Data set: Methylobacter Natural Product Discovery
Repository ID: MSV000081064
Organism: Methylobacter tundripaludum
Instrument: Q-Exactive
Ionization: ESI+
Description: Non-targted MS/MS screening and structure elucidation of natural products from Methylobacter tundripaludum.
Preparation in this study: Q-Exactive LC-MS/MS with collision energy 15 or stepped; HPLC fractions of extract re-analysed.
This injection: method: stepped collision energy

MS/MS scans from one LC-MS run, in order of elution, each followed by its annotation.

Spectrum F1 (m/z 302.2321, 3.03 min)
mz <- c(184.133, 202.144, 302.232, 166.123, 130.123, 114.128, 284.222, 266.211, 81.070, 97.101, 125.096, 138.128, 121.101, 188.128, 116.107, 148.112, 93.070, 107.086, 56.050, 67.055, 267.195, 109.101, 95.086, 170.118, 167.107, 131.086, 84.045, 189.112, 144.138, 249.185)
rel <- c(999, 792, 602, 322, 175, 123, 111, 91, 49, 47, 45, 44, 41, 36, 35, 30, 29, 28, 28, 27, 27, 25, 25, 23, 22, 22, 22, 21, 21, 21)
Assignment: The ion is C16H32NO4+.
Annotated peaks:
  302.232: precursor
  284.222: C16H30NO3+
  266.211: C16H28NO2+
  202.144: C10H20NO3+
  184.133: C10H18NO2+
  166.123: C10H16NO+
  138.128: C9H16N+
  130.123: C7H16NO+
  125.096: C8H13O+
  121.101: C9H13+
  114.128: C7H16N+
  97.101: C7H13+
  81.070: C6H9+

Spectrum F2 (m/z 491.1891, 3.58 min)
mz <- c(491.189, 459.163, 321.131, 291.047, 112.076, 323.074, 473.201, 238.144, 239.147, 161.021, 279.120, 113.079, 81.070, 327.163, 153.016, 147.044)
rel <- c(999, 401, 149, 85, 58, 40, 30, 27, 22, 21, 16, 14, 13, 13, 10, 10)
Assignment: Likely formula C23H32O10 ([M+Na]+, ion C23H32NaO10+).
Annotated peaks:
  491.189: precursor
  459.163: C22H28NaO9+
  323.074: C13H16NaO8+
  321.131: C15H22NaO6+
  291.047: C12H12NaO7+
  279.120: C13H20NaO5+
  161.021: C7H6NaO3+

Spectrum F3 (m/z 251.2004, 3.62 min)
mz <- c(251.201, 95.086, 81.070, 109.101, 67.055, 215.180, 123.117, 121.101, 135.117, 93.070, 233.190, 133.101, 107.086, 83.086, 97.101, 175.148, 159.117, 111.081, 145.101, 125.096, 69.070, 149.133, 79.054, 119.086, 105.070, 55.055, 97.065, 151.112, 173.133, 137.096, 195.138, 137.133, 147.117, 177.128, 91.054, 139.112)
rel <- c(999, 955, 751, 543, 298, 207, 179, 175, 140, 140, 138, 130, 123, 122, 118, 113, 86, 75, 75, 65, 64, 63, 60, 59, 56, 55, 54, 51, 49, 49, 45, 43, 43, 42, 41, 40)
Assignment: The ion is C16H27O2+. Likely class: Fatty Acyls.
Annotated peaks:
  251.201: precursor
  233.190: C16H25O+
  215.180: C16H23+
  195.138: C12H19O2+
  177.128: C12H17O+
  175.148: C13H19+
  173.133: C13H17+
  151.112: C10H15O+
  149.133: C11H17+
  147.117: C11H15+
  139.112: C9H15O+
  137.133: C10H17+
  137.096: C9H13O+
  135.117: C10H15+
  133.101: C10H13+
  125.096: C8H13O+
  123.117: C9H15+
  121.101: C9H13+
  119.086: C9H11+
  111.081: C7H11O+
  109.101: C8H13+
  107.086: C8H11+
  105.070: C8H9+
  97.101: C7H13+
  97.065: C6H9O+
  95.086: C7H11+
  93.070: C7H9+
  91.054: C7H7+
  83.086: C6H11+
  81.070: C6H9+
  79.054: C6H7+
  69.070: C5H9+
  67.055: C5H7+
  55.055: C4H7+

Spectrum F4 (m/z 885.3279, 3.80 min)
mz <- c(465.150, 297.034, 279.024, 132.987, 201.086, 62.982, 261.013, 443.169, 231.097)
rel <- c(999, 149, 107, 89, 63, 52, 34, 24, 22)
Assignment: Not annotated.

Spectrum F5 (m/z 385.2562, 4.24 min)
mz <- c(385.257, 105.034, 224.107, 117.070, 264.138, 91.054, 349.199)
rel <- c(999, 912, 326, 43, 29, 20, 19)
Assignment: No confident match or formula.

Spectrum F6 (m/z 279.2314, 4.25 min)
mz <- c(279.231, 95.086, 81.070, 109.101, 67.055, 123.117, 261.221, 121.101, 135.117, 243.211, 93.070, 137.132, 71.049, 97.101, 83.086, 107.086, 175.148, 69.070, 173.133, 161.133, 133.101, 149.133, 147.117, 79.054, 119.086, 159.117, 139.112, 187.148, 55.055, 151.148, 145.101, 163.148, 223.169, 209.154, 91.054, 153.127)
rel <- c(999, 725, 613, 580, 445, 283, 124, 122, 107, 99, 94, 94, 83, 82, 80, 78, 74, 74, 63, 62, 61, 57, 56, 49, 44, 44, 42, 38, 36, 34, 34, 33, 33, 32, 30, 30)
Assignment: The ion is C18H31O2+. Likely class: Fatty Acyls.
Annotated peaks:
  279.231: precursor
  261.221: C18H29O+
  243.211: C18H27+
  223.169: C14H23O2+
  209.154: C13H21O2+
  175.148: C13H19+
  163.148: C12H19+
  161.133: C12H17+
  153.127: C10H17O+
  151.148: C11H19+
  149.133: C11H17+
  147.117: C11H15+
  145.101: C11H13+
  139.112: C9H15O+
  137.132: C10H17+
  135.117: C10H15+
  133.101: C10H13+
  123.117: C9H15+
  121.101: C9H13+
  119.086: C9H11+
  109.101: C8H13+
  107.086: C8H11+
  97.101: C7H13+
  95.086: C7H11+
  93.070: C7H9+
  91.054: C7H7+
  83.086: C6H11+
  81.070: C6H9+
  79.054: C6H7+
  71.049: C4H7O+
  69.070: C5H9+
  67.055: C5H7+
  55.055: C4H7+

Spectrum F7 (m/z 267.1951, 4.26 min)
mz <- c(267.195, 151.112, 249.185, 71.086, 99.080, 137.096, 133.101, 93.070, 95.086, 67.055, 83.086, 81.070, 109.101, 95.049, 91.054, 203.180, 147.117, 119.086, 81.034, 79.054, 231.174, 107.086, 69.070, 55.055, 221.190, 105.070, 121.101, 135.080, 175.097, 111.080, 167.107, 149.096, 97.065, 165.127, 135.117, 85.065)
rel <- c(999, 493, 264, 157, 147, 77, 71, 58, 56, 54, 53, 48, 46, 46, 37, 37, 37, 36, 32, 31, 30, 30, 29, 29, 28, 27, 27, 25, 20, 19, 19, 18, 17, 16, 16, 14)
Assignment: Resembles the [M+H]+ spectrum of FA 18:3;O (m/z 295.2268); the precursor differs by -C2H4. That gives C16H26O3 ([M+H]+). Likely change: C2H4 fewer (chain two carbons shorter). The formula is firmer than the structure.
Annotated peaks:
  267.195: precursor
  249.185: C16H25O2+
  151.112: C10H15O+
  149.096: C10H13O+
  147.117: C11H15+
  137.096: C9H13O+
  135.117: C10H15+
  135.080: C9H11O+
  133.101: C10H13+
  121.101: C9H13+
  119.086: C9H11+
  109.101: C8H13+
  107.086: C8H11+
  105.070: C8H9+
  99.080: C6H11O+
  97.065: C6H9O+
  95.086: C7H11+
  95.049: C6H7O+
  93.070: C7H9+
  91.054: C7H7+
  83.086: C6H11+
  81.070: C6H9+
  81.034: C5H5O+
  79.054: C6H7+
  71.086: C5H11+
  69.070: C5H9+
  67.055: C5H7+
  55.055: C4H7+

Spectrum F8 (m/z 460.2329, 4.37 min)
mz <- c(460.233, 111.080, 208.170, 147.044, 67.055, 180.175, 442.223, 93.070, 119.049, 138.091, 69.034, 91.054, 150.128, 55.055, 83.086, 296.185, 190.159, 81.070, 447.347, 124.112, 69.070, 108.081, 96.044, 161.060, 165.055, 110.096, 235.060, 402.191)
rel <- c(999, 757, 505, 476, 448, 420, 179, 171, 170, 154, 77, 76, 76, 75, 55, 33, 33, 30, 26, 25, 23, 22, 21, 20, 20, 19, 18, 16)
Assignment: The ion is best explained as C25H34NO7+.
Annotated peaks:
  460.233: precursor
  442.223: C25H32NO6+
  296.185: C16H26NO4+
  208.170: C13H22NO+
  190.159: C13H20N+
  180.175: C12H22N+
  150.128: C10H16N+
  147.044: C9H7O2+
  138.091: C8H12NO+
  119.049: C8H7O+
  111.080: C7H11O+
  93.070: C7H9+
  91.054: C7H7+
  83.086: C6H11+
  81.070: C6H9+
  69.034: C4H5O+
  67.055: C5H7+
  55.055: C4H7+

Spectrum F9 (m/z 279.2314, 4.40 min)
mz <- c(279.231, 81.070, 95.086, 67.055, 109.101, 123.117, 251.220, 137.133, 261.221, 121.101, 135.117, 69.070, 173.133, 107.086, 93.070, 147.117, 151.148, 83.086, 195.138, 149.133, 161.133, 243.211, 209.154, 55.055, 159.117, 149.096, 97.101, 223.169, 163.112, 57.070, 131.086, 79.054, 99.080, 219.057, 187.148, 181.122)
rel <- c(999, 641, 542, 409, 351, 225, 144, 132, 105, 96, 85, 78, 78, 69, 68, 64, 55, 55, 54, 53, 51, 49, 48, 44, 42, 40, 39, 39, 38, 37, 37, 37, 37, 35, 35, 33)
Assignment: The ion is C18H31O2+. Likely class: Fatty Acyls.
Annotated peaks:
  279.231: precursor
  261.221: C18H29O+
  243.211: C18H27+
  223.169: C14H23O2+
  209.154: C13H21O2+
  195.138: C12H19O2+
  181.122: C11H17O2+
  163.112: C11H15O+
  161.133: C12H17+
  151.148: C11H19+
  149.133: C11H17+
  149.096: C10H13O+
  147.117: C11H15+
  137.133: C10H17+
  135.117: C10H15+
  131.086: C10H11+
  123.117: C9H15+
  121.101: C9H13+
  109.101: C8H13+
  107.086: C8H11+
  99.080: C6H11O+
  97.101: C7H13+
  95.086: C7H11+
  93.070: C7H9+
  83.086: C6H11+
  81.070: C6H9+
  79.054: C6H7+
  69.070: C5H9+
  67.055: C5H7+
  57.070: C4H9+
  55.055: C4H7+

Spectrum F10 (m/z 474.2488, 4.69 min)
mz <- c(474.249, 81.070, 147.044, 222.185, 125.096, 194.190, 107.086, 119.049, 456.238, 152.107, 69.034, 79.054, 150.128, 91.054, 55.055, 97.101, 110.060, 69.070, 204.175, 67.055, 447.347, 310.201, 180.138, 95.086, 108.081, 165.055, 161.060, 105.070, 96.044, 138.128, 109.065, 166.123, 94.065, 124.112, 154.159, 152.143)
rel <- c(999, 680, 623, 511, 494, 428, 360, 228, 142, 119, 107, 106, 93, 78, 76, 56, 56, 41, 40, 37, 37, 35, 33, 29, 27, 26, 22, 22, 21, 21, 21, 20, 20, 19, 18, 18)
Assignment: Likely formula C26H35NO7 ([M+H]+, ion C26H36NO7+).
Annotated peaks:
  474.249: precursor
  456.238: C26H34NO6+
  310.201: C17H28NO4+
  222.185: C14H24NO+
  204.175: C14H22N+
  194.190: C13H24N+
  180.138: C11H18NO+
  152.107: C9H14NO+
  150.128: C10H16N+
  147.044: C9H7O2+
  125.096: C8H13O+
  119.049: C8H7O+
  110.060: C6H8NO+
  107.086: C8H11+
  97.101: C7H13+
  95.086: C7H11+
  91.054: C7H7+
  81.070: C6H9+
  79.054: C6H7+
  69.070: C5H9+
  69.034: C4H5O+
  67.055: C5H7+
  55.055: C4H7+

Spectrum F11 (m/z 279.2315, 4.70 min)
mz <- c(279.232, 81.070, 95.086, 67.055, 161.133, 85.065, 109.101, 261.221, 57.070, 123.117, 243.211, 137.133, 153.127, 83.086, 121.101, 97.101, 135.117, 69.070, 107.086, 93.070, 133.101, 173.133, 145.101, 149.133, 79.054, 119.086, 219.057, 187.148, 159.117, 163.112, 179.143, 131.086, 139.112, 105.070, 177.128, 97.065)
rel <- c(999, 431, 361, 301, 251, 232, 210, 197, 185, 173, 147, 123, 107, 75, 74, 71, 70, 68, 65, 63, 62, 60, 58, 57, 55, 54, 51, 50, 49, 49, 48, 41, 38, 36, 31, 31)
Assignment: The ion is C18H31O2+. Likely class: Fatty Acyls.
Annotated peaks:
  279.232: precursor
  261.221: C18H29O+
  243.211: C18H27+
  179.143: C12H19O+
  177.128: C12H17O+
  163.112: C11H15O+
  161.133: C12H17+
  153.127: C10H17O+
  149.133: C11H17+
  145.101: C11H13+
  139.112: C9H15O+
  137.133: C10H17+
  135.117: C10H15+
  133.101: C10H13+
  131.086: C10H11+
  123.117: C9H15+
  121.101: C9H13+
  119.086: C9H11+
  109.101: C8H13+
  107.086: C8H11+
  105.070: C8H9+
  97.101: C7H13+
  97.065: C6H9O+
  95.086: C7H11+
  93.070: C7H9+
  85.065: C5H9O+
  83.086: C6H11+
  81.070: C6H9+
  79.054: C6H7+
  69.070: C5H9+
  67.055: C5H7+
  57.070: C4H9+

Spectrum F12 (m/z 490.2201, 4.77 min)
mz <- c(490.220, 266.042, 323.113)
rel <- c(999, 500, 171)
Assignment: The ion is C27H33NNaO6+. This ion alone may not settle the call.
Annotated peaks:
  490.220: precursor
  323.113: C17H18NNaO4+•
  266.042: C13H9NNaO4+
